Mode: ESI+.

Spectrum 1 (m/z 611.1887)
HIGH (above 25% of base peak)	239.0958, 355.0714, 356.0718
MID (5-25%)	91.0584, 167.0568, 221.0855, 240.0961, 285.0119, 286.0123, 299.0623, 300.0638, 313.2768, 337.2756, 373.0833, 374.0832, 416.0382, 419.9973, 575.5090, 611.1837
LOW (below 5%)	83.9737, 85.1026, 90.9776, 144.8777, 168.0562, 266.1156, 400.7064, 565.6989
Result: Unassigned. tR 21.9 min. CE 25.

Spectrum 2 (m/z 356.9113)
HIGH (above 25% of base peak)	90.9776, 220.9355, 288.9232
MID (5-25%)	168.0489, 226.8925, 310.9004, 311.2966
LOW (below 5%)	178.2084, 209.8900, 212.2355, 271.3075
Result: No confident match or formula. tR 21.7 min. CE 25.

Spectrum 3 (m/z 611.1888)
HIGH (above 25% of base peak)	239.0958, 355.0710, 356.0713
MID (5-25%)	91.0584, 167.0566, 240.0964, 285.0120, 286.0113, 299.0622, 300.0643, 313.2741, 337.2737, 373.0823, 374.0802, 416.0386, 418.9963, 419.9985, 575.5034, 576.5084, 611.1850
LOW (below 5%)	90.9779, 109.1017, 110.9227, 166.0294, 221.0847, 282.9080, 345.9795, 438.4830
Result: No annotation. tR 22.3 min. CE 25.

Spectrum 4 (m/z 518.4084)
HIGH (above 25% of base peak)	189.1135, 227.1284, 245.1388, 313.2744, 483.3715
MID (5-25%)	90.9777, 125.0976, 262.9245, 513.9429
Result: Not annotated. tR 23.2 min. CE 25.

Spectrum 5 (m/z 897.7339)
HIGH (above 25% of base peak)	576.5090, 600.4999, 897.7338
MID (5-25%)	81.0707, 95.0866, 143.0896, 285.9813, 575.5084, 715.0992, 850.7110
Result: Ion formula probably C55H102KO6+. tR 22.7 min. CE 25.
Peaks:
  m/z 81.0707 C6H9+
  m/z 95.0866 C7H11+
  m/z 575.5084 C37H67O4+
  m/z 576.5090 C39H69K+•
  m/z 897.7338 C55H102KO6+ precursor

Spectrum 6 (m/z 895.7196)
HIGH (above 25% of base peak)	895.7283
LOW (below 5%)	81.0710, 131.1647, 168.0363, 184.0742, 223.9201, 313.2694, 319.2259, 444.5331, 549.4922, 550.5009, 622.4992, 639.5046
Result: No annotation. tR 21.1 min. CE 25.

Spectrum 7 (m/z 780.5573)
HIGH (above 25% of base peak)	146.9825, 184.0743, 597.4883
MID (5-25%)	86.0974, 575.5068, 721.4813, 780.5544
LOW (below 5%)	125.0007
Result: Composition C42H80NNaO8P+; not identified further. Confidence 0.99. tR 21.1 min. CE 25.
Peaks:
  m/z 86.0974 C5H12N+
  m/z 146.9825 C2H5NaO4P+
  m/z 721.4813 C39H71NaO8P+ loss of C3H9N
  m/z 780.5544 C42H80NNaO8P+ precursor

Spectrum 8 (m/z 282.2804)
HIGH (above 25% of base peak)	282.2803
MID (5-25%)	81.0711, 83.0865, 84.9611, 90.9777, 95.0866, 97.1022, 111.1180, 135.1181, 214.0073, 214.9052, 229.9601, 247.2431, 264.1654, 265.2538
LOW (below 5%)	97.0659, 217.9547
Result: Composition C18H36NO+; not identified further. Confidence 1.00. tR 22.5 min. CE 25.
Peaks:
  m/z 81.0711 C6H9+
  m/z 83.0865 C6H11+
  m/z 95.0866 C7H11+
  m/z 97.0659 C6H9O+
  m/z 97.1022 C7H13+
  m/z 111.1180 C8H15+
  m/z 135.1181 C10H15+
  m/z 247.2431 C18H31+ loss of H2O + NH3
  m/z 265.2538 C18H33O+ loss of NH3
  m/z 282.2803 C18H36NO+ precursor

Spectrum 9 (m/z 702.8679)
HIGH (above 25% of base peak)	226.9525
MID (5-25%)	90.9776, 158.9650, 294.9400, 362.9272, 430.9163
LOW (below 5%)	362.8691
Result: Unknown. tR 20.7 min. CE 25.

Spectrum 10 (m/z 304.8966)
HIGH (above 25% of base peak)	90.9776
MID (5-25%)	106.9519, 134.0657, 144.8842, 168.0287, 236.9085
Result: Unknown. tR 22.4 min. CE 25.

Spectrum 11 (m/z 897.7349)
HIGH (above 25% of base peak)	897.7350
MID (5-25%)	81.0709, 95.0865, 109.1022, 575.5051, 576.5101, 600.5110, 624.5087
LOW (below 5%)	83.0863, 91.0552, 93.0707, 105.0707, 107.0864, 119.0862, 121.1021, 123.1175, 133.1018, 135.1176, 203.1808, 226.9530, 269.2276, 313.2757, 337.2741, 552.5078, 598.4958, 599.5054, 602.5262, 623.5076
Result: Ion formula probably C55H102KO6+. tR 20.8 min. CE 25.
Peaks:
  m/z 81.0709 C6H9+
  m/z 83.0863 C6H11+
  m/z 91.0552 C7H7+
  m/z 93.0707 C7H9+
  m/z 95.0865 C7H11+
  m/z 105.0707 C8H9+
  m/z 107.0864 C8H11+
  m/z 109.1022 C8H13+
  m/z 119.0862 C9H11+
  m/z 121.1021 C9H13+
  m/z 123.1175 C9H15+
  m/z 133.1018 C10H13+
  m/z 135.1176 C10H15+
  m/z 203.1808 C15H23+
  m/z 269.2276 C20H29+
  m/z 313.2757 C19H37O3+
  m/z 576.5101 C39H69K+•
  m/z 602.5262 C41H71K+•
  m/z 623.5076 C36H72KO5+
  m/z 897.7350 C55H102KO6+ precursor

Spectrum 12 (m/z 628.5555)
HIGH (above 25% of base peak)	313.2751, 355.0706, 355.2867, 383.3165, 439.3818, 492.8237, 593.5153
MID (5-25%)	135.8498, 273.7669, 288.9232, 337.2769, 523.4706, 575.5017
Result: triacylglycerol; TG 34:0; C37H70O6; [M+NH4]+. tR 21.7 min. CE 25.
Peaks:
  m/z 313.2751 C19H37O3+
  m/z 337.2769 C21H37O3+
  m/z 355.2867 C21H39O4+
  m/z 439.3818 C27H51O4+

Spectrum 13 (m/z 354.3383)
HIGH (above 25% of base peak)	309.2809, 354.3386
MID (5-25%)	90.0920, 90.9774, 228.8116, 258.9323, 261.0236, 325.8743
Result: Likely formula C22H43NO2 ([M+H]+, ion C22H44NO2+). Class: Fatty Acyls. Confidence 0.94. tR 23.9 min. CE 25.
Peaks:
  m/z 90.0920 C4H12NO+
  m/z 309.2809 C20H37O2+ loss of C2H7N
  m/z 354.3386 C22H44NO2+ precursor
Structure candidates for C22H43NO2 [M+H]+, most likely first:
  2-(dimethylamino)ethyl (Z)-octadec-9-enoate, CCCCCCCCC=CCCCCCCCC(=O)OCCN(C)C (0.18)
  1-(dimethylamino)ethyl (Z)-octadec-9-enoate, CCCCCCCCC=CCCCCCCCC(=O)OC(C)N(C)C (0.18)
  none of these (0.64)

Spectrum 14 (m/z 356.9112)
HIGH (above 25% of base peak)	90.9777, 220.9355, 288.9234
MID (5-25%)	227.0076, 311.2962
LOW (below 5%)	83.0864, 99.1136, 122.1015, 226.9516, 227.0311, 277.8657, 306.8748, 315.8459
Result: Unassigned. tR 22.9 min. CE 25.

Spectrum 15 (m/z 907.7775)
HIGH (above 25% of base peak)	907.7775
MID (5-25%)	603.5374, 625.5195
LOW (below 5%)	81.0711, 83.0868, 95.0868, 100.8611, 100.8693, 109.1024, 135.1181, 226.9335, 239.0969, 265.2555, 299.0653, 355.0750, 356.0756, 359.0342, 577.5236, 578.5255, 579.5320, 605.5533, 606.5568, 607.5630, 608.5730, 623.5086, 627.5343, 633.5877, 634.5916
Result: Likely formula C57H104O6 ([M+Na]+, ion C57H104NaO6+). Class: Glycerolipids. Confidence 0.95. tR 21.1 min. CE 25.
Peaks:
  m/z 81.0711 C6H9+
  m/z 83.0868 C6H11+
  m/z 95.0868 C7H11+
  m/z 109.1024 C8H13+
  m/z 135.1181 C10H15+
  m/z 265.2555 C18H33O+
  m/z 623.5086 C39H68NaO4+
  m/z 625.5195 C39H70NaO4+
  m/z 633.5877 C41H77O4+
  m/z 907.7775 C57H104NaO6+ precursor

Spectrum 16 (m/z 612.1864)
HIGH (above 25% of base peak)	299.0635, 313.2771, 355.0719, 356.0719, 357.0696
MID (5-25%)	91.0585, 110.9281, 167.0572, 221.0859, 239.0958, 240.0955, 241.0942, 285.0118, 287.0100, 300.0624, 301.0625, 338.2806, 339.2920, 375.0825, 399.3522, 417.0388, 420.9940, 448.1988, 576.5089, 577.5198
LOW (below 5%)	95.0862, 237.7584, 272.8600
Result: No annotation. tR 21.0 min. CE 25.

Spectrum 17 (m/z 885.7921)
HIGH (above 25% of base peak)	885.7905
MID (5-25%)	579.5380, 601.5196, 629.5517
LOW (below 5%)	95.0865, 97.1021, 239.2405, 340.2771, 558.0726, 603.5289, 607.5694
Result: Likely formula C55H106O6 ([M+Na]+, ion C55H106NaO6+). Confidence 0.95. tR 20.4 min. CE 25.
Peaks:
  m/z 95.0865 C7H11+
  m/z 97.1021 C7H13+
  m/z 601.5196 C37H70NaO4+
  m/z 629.5517 C39H74NaO4+
  m/z 885.7905 C55H106NaO6+ precursor

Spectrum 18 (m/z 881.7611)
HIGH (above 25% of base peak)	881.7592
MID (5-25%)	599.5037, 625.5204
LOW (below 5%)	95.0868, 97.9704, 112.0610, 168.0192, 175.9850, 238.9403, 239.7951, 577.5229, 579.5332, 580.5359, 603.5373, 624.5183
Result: Likely formula C55H102O6 ([M+Na]+, ion C55H102NaO6+). Confidence 0.93. tR 23.4 min. CE 25.
Peaks:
  m/z 95.0868 C7H11+
  m/z 599.5037 C37H68NaO4+
  m/z 625.5204 C39H70NaO4+
  m/z 881.7592 C55H102NaO6+ precursor

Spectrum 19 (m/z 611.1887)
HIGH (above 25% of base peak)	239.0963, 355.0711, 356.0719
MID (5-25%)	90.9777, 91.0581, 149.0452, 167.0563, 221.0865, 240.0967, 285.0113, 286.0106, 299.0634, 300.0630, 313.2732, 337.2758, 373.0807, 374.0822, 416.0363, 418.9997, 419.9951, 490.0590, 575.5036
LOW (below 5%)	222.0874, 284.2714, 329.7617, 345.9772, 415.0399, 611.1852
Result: Unknown. tR 23.7 min. CE 25.

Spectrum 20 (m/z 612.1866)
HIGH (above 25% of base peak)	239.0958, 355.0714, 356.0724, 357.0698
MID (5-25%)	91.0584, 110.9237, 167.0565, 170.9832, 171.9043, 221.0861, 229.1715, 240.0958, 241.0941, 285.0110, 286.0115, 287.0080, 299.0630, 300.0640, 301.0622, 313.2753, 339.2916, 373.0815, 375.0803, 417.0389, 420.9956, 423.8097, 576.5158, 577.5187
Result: No confident match or formula. tR 22.9 min. CE 25.

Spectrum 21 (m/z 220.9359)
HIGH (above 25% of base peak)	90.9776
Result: Unknown. tR 23.0 min. CE 25.

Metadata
Mass spectrometer: Thermo Q Exactive Plus Orbitrap
Sample: run type: pooled QC; method: positive mode, reversed phase C18; material: Liver; chromatography: Reversed phase; ACQUITY UPLC CSH C18 (100 x 2.1mm,1.7um)
Study: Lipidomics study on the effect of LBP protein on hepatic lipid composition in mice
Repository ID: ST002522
